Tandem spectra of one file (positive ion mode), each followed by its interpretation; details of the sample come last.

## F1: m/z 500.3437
(58.0374,0.02); (72.0814,0.10) [C4H10N+];
(86.0968,0.35) [C5H12N+]; (168.0281,0.03);
(175.1083,0.08) [C7H15N2O3+]; (185.1646,0.48) [C10H21N2O+];
(188.9617,0.03); (213.1593,1.00) [C11H21N2O2+];
(281.2232,0.04); (288.1917,0.12) [C13H26N3O4+];
(326.2437,0.24) [C17H32N3O3+]; (337.2729,0.04);
(337.3066,0.06); (337.3454,0.03);
(337.4190,0.02); (425.3080,0.05)
What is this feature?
Likely formula C24H45N5O6 ([M+H]+, ion C24H46N5O6+). (p = 0.95). RT 250 s.
Possible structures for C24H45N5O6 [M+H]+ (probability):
CC(C)CC(N)C(=O)NC(C(=O)NC(C(=O)NC(CC(C)C)C(=O)NCC(=O)O)C(C)C)C(C)C (in silico), p=0.06
CCC(C)C(NC(=O)C(N)C(C)C)C(=O)NC(C(=O)NC(C(=O)NCC(=O)O)C(C)CC)C(C)C, p=0.04
other, p=0.90

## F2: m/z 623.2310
(50.0548,0.03); (78.9522,0.03);
(98.1025,0.04); (109.1204,0.03);
(114.0004,0.03); (205.0466,0.05) [C9H10NaO4+];
(208.9214,0.04); (234.0852,0.08) [C11H15NaO4+•];
(247.1656,0.04); (381.1143,0.10) [C16H22NaO9+];
(395.1321,0.10); (461.1763,0.26) [C22H30NaO9+];
(572.5299,0.04); (623.2297,1.00) [C28H40NaO14+ precursor]
What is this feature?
Likely formula C28H40O14 ([M+Na]+, ion C28H40NaO14+). Class: Lignan glycosides. (p = 0.94). RT 251 s.
Possible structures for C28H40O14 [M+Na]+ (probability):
COc1cc(CCCO)cc(OC)c1OC(CO)C(O)c1cc(OC)c(OC2OC(CO)C(O)C(O)C2O)c(OC)c1 (in silico), p=0.16
other, p=0.84

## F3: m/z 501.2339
(61.9305,0.03); (67.0069,0.03);
(74.0476,0.03); (74.0609,0.04);
(86.0966,0.06) [C5H12N+]; (101.0716,0.05) [C4H9N2O+];
(120.0808,0.77) [C8H10N+]; (176.1069,0.05) [C11H14NO+];
(213.1586,0.08); (221.1279,1.00) [C12H17N2O2+];
(221.1493,0.06) [C9H21N2O4+]; (222.1486,0.04) [C13H20NO2+];
(235.1074,0.06) [C12H15N2O3+]; (249.1224,0.43) [C13H17N2O3+];
(253.1175,0.49) [C12H17N2O4+]; (295.1449,0.04) [C18H19N2O2+];
(337.2578,0.07); (337.2957,0.11);
(401.1392,0.04); (426.4112,0.04)
Identity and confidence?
Likely formula C25H32N4O7 ([M+H]+, ion C25H33N4O7+). Class: Polypeptides. (p = 1.00). RT 252 s.
Possible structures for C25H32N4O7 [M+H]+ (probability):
CC(O)C(N)C(=O)NC(Cc1ccccc1)C(=O)NC(Cc1ccccc1)C(=O)NC(CO)C(=O)O (in silico), p=0.24
other, p=0.76

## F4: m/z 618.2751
(84.9672,0.03); (149.0592,0.04) [C9H9O2+];
(177.0541,0.07) [C10H9O3+]; (181.0858,0.06) [C10H13O3+];
(193.0853,0.25) [C11H13O3+]; (209.0805,0.55) [C11H13O4+];
(211.0962,1.00) [C11H15O4+]; (399.4640,0.04);
(466.3353,0.04)
What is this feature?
Likely formula C28H40O14 ([M+NH4]+, ion C28H44NO14+). (p = 1.00). RT 253 s.
Possible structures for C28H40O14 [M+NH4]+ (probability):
COc1cc(C(OC2OC(CO)C(O)C(O)C2O)C(CO)Oc2c(OC)cc(CCCO)cc2OC)cc(OC)c1O (in silico), p=0.06
COc1cc(CCCO)cc(OC)c1OC(CO)C(O)c1cc(OC)c(OC2OC(CO)C(O)C(O)C2O)c(OC)c1 (in silico), p=0.04
COc1cc(C(O)C(COC2OC(CO)C(O)C(O)C2O)Oc2c(OC)cc(CCCO)cc2OC)cc(OC)c1O (in silico), p=0.03
other, p=0.87

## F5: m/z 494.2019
(105.8454,0.03); (149.0597,0.10) [C9H9O2+];
(153.0908,0.08) [C9H13O2+]; (167.0702,0.03);
(177.0543,0.20) [C10H9O3+]; (181.0858,0.18) [C10H13O3+];
(182.0950,0.03); (190.9955,0.03);
(191.0702,0.11) [C11H11O3+]; (192.0780,0.12) [C11H12O3+•];
(195.0661,0.04) [C10H11O4+]; (209.0804,1.00) [C11H13O4+];
(210.0881,0.17) [C11H14O4+•]; (223.0596,0.86) [C11H11O5+]
What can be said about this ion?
Likely formula C24H28O10 ([M+NH4]+, ion C24H32NO10+). (p = 0.98). RT 253 s.
Possible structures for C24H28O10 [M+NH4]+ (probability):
COc1cc(C(=O)C(COC(C)=O)Oc2c(OC)cc(C)cc2OC)cc(OC)c1OC(C)=O, p=0.08
COc1cc(C(OC(C)=O)C(C)Oc2c(OC)cc(C=CC(=O)O)cc2OC)cc(OC)c1O (in silico), p=0.04
other, p=0.88

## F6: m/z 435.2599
(55.0551,0.03); (55.0648,0.03);
(72.0813,0.21) [C4H10N+]; (86.0968,0.72) [C5H12N+];
(105.1003,0.03); (120.0806,0.59) [C8H10N+];
(185.1639,0.04); (189.1229,0.71) [C8H17N2O3+];
(213.1598,0.06) [C11H21N2O2+]; (219.1487,1.00) [C13H19N2O+];
(219.1691,0.07); (230.1675,0.04);
(247.1438,0.73) [C14H19N2O2+]; (279.3009,0.03);
(309.1153,0.04); (337.1936,0.06);
(337.2310,0.10); (337.2890,0.04)
Which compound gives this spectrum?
Likely formula C22H34N4O5 ([M+H]+, ion C22H35N4O5+). (p = 0.97). RT 255 s.

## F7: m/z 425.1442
(59.0498,0.03); (85.0288,0.21) [C4H5O2+];
(97.0287,0.04) [C5H5O2+]; (127.0388,0.10) [C6H7O3+];
(145.0490,0.11) [C6H9O4+]; (163.0599,0.02);
(187.0386,1.00) [C11H7O3+]; (191.0337,0.03);
(227.0703,0.08) [C14H11O3+]; (245.0796,0.03);
(263.0907,0.29) [C14H15O5+]
What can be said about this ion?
Likely formula C20H24O10 ([M+H]+, ion C20H25O10+). (p = 0.99). RT 256 s.
Possible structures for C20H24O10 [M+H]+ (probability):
Apterin, CC(C)(OC1OC(CO)C(O)C(O)C1O)C1Oc2ccc3ccc(=O)oc3c2C1O, p=0.21
Smyrindioloside, CC(C)(OC1OC(CO)C(O)C(O)C1O)C1Oc2cc3oc(=O)ccc3cc2C1O, p=0.16
CC(C)(O)C1Oc2cc3oc(=O)ccc3cc2C1OC1OC(CO)C(O)C(O)C1O, p=0.15
CC(C)(O)C1Oc2ccc3ccc(=O)oc3c2C1OC1OC(CO)C(O)C(O)C1O (in silico), p=0.03
other, p=0.45

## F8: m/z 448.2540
(64.9290,0.05); (85.0286,0.09) [C4H5O2+];
(95.0859,0.09) [C7H11+]; (139.0755,0.08) [C8H11O2+];
(177.1635,0.07) [C13H21+]; (180.0861,0.16) [C6H14NO5+];
(187.1478,0.07) [C14H19+]; (205.1584,0.81) [C14H21O+];
(225.9839,0.07); (226.2049,0.06);
(226.9777,0.06); (233.1526,0.61) [C15H21O2+];
(251.1635,1.00) [C15H23O3+]; (268.1933,0.06);
(337.1676,0.11); (337.2028,0.15);
(337.2435,0.06); (363.1480,0.06)
What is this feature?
Likely formula C21H34O9 ([M+NH4]+, ion C21H38NO9+). (p = 0.92). RT 258 s.

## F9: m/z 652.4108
(87.0442,0.11) [C4H7O2+]; (89.0600,1.00) [C4H9O2+];
(107.0705,0.03); (109.0557,0.02);
(131.0700,0.05) [C6H11O3+]; (133.0857,0.73) [C6H13O3+];
(177.1118,0.29) [C8H17O4+]; (221.1367,0.04);
(222.0518,0.03); (337.3122,0.05);
(337.3463,0.04); (374.4074,0.03);
(619.8740,0.02); (635.3900,0.05)
What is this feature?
Level 3: C28H58O15 | [M+NH4]+ | HO-PEG14-OH or isomer | OCCOCCOCCOCCOCCOCCOCCOCCOCCOCCOCCOCCOCCOCCO. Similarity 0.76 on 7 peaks. RT 262 s.

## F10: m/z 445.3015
(50.9409,0.05); (53.0699,0.05);
(62.9673,0.04); (74.0607,0.05) [C3H8NO+];
(86.0967,0.71) [C5H12N+]; (173.1280,0.79) [C8H17N2O2+];
(187.1433,0.12) [C9H19N2O2+]; (199.1799,0.10) [C11H23N2O+];
(201.1227,1.00) [C9H17N2O3+]; (203.0333,0.14) [C11H7O4+];
(245.1854,0.84) [C12H25N2O3+]; (314.2063,0.18) [C15H28N3O4+];
(337.2256,0.07); (337.2596,0.11);
(337.2932,0.07); (345.0000,0.06)
Which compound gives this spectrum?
Likely formula C21H40N4O6 ([M+H]+, ion C21H41N4O6+). (p = 0.96). RT 263 s.

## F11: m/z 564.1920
(57.0342,0.05) [C3H5O+]; (69.0341,0.18) [C4H5O+];
(71.0497,0.50) [C4H7O+]; (73.0290,0.02);
(83.0495,0.20) [C5H7O+]; (85.0288,0.69) [C4H5O2+];
(86.0967,0.15); (87.0081,0.07) [C3H3O3+];
(87.0444,0.08) [C4H7O2+]; (95.0492,0.04) [C6H7O+];
(99.0440,0.03); (105.0184,0.24) [C3H5O4+];
(111.0441,0.32) [C6H7O2+]; (113.0598,0.07) [C6H9O2+];
(120.0808,0.05); (129.0545,1.00) [C6H9O3+];
(146.0810,0.04); (147.0648,0.16) [C6H11O4+];
(151.0393,0.04) [C8H7O3+]; (153.0546,0.04) [C8H9O3+];
(157.0500,0.03); (163.0599,0.07) [C6H11O5+];
(164.0913,0.12) [C6H14NO4+]; (177.1021,0.07);
(199.1803,0.19); (205.0969,0.11);
(215.0545,0.04) [C9H11O6+]; (227.1746,0.09);
(233.0651,0.18) [C9H13O7+]; (239.0913,0.07) [C12H15O5+];
(257.0995,0.04); (281.1123,0.04);
(284.1955,0.07); (338.1339,0.03);
(361.1125,0.03); (451.2237,0.03)
What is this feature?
Likely formula C23H30O15 ([M+NH4]+, ion C23H34NO15+). (p = 0.99). RT 264 s.

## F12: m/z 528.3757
(72.0814,0.08) [C4H10N+]; (86.0967,0.32) [C5H12N+];
(98.9305,0.04); (104.9184,0.04);
(185.1645,0.20) [C10H21N2O+]; (199.1798,0.37) [C11H23N2O+];
(203.1388,0.14) [C9H19N2O3+]; (213.1596,0.37) [C11H21N2O2+];
(227.1534,0.08) [C15H19N2+]; (227.1748,1.00) [C12H23N2O2+];
(302.2070,0.10) [C14H28N3O4+]; (305.0512,0.04);
(326.2434,0.48) [C17H32N3O3+]; (439.3304,0.05)
Identity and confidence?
Likely formula C26H49N5O6 ([M+H]+, ion C26H50N5O6+). (p = 0.99). RT 270 s.

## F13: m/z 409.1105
(63.0455,0.01); (83.0488,0.01) [C5H7O+];
(135.0799,0.02) [C9H11O+]; (161.8431,0.01);
(163.0742,0.01); (201.1272,0.02) [C14H17O+];
(205.1215,0.03) [C13H17O2+]; (213.0362,0.02) [C7H10NaO6+];
(219.0623,0.18) [C10H12NaO4+]; (219.1380,0.02) [C14H19O2+];
(229.1228,0.04) [C15H17O2+]; (243.0433,0.01);
(247.0951,0.02) [C12H16NaO4+]; (247.1322,0.07) [C15H19O3+];
(261.0724,0.04) [C12H14NaO5+]; (409.1093,1.00) [C17H22NaO10+ precursor]
Annotation?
Likely formula C17H22O10 ([M+Na]+, ion C17H22NaO10+). Class: Organooxygen compounds. (p = 0.94). RT 271 s.

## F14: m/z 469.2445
(72.0813,0.13) [C4H10N+]; (120.0807,1.00) [C8H10N+];
(219.1487,0.66) [C13H19N2O+]; (223.1072,0.56) [C11H15N2O3+];
(247.1436,0.29) [C14H19N2O2+]; (337.2706,0.04);
(337.3083,0.03); (337.3858,0.02)
What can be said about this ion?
Likely formula C25H32N4O5 ([M+H]+, ion C25H33N4O5+). (p = 0.99). RT 272 s.
Possible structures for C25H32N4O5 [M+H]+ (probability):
CC(C)C(NC(=O)C(N)Cc1ccccc1)C(=O)NCC(=O)NC(Cc1ccccc1)C(=O)O (in silico), p=0.19
other, p=0.81

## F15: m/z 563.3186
(86.0968,1.00) [C5H12N+]; (120.0808,0.07) [C8H10N+];
(133.0605,0.20) [C4H9N2O3+]; (177.1019,0.26) [C10H13N2O+];
(199.1804,0.15) [C11H23N2O+]; (205.0968,0.72) [C11H13N2O2+];
(227.1747,0.16) [C12H23N2O2+]; (229.1185,0.10) [C10H17N2O4+];
(246.1444,0.32) [C10H20N3O4+]; (273.1595,0.14) [C16H21N2O2+];
(318.1806,0.96) [C17H24N3O3+]; (359.2288,0.03);
(386.2419,0.02); (403.2706,0.04);
(431.2661,0.08) [C23H35N4O4+]
Which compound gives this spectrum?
Likely formula C27H42N6O7 ([M+H]+, ion C27H43N6O7+). (p = 1.00). RT 272 s.

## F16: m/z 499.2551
(67.0648,0.03); (86.0967,0.30) [C5H12N+];
(98.8579,0.03); (120.0808,0.80) [C8H10N+];
(131.0185,0.03); (136.0756,0.85) [C8H10NO+];
(174.2167,0.04); (223.1072,0.73) [C11H15N2O3+];
(223.1276,0.06); (233.1651,0.07) [C14H21N2O+];
(249.1594,1.00) [C14H21N2O2+]; (261.1600,0.07) [C15H21N2O2+];
(277.1540,0.39) [C15H21N2O3+]; (305.3304,0.03);
(336.1928,0.04); (379.0891,0.03);
(389.3582,0.03)
Which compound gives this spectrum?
Likely formula C26H34N4O6 ([M+H]+, ion C26H35N4O6+). (p = 1.00). RT 272 s.
Possible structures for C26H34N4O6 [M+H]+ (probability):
CC(C)CC(NC(=O)C(N)Cc1ccc(O)cc1)C(=O)NC(Cc1ccccc1)C(=O)NCC(=O)O (in silico), p=0.20
CCC(C)C(NC(=O)C(N)Cc1ccc(O)cc1)C(=O)NC(Cc1ccccc1)C(=O)NCC(=O)O (in silico), p=0.03
other, p=0.77

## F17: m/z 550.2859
(70.1035,0.05); (76.9415,0.06);
(85.0288,0.36) [C4H5O2+]; (86.0966,0.08);
(103.0392,0.28) [C4H7O3+]; (107.0860,0.13) [C8H11+];
(107.1095,0.05); (116.0333,0.06);
(120.0805,0.09); (127.0388,0.54) [C6H7O3+];
(142.1602,0.06); (145.0495,0.52) [C6H9O4+];
(163.0598,0.73) [C6H11O5+]; (191.1427,1.00) [C13H19O+];
(271.0811,0.08) [C12H15O7+]; (289.0922,0.07) [C12H17O8+];
(307.1015,0.21) [C12H19O9+]; (372.9456,0.07)
Which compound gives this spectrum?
Likely formula C25H40O12 ([M+NH4]+, ion C25H44NO12+). (p = 0.95). RT 272 s.

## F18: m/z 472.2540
(69.9080,0.03); (86.0966,0.08);
(158.8098,0.04); (168.9509,0.03);
(173.1333,0.04); (187.1102,0.08);
(200.1397,0.14); (201.1265,0.09) [C14H17O+];
(205.1214,0.04) [C13H17O2+]; (228.1339,0.13);
(229.1217,0.25) [C15H17O2+]; (247.1324,1.00) [C15H19O3+];
(265.1426,0.10) [C15H21O4+]; (337.2385,0.09) [C20H33O4+];
(337.2770,0.09); (337.3486,0.04);
(341.2187,0.04); (414.1800,0.04);
(431.1292,0.07)
Best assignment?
Likely formula C23H34O9 ([M+NH4]+, ion C23H38NO9+). (p = 0.92). RT 276 s.

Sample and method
Species: Ficus carica
Instrument: Orbitrap Fusion
Setting: botanical garden, adult live plants
Material: stem
Data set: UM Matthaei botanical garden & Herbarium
